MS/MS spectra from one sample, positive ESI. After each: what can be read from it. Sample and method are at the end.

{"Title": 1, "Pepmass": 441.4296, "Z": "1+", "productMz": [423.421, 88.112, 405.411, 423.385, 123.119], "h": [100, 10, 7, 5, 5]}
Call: Composition C28H57O3+; not identified further. Retention time: 301 s.
Annotated peaks: 405.411 C28H53O+ | 423.421 C28H55O2+

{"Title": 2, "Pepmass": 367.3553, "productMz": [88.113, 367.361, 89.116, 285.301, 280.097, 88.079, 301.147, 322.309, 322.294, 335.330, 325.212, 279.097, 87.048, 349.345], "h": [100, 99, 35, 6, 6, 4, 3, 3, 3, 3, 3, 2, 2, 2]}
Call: Not annotated. Retention time: 304 s.

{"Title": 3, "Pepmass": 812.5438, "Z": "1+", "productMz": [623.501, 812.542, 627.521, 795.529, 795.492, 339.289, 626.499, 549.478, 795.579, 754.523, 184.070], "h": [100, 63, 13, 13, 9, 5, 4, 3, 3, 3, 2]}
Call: [M+NH4]+ of PG 38:6, C44H75O10P (rule-based lipid annotation). Retention time: 310 s.
Annotated peaks: 339.289 C21H39O3+ | 812.542 precursor

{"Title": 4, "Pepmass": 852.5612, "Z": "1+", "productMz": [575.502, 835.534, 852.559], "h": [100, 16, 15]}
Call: Likely formula C43H79O13P ([M+NH4]+, ion C43H83NO13P+). Likely class: Glycerophospholipids. Retention time: 310 s.
Annotated peaks: 575.502 C37H67O4+ | 835.534 C43H80O13P+ | 852.559 precursor

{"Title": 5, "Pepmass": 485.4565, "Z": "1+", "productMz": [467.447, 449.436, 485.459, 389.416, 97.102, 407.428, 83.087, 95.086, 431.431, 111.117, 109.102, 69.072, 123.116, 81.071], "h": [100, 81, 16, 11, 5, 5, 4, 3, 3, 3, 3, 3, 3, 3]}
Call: Composition C30H61O4+; not identified further. Likely class: Fatty Acyls. Retention time: 317 s.
Annotated peaks: 97.102 C7H13+ | 389.416 C28H53+ | 449.436 C30H57O2+ | 467.447 C30H59O3+ | 485.459 precursor

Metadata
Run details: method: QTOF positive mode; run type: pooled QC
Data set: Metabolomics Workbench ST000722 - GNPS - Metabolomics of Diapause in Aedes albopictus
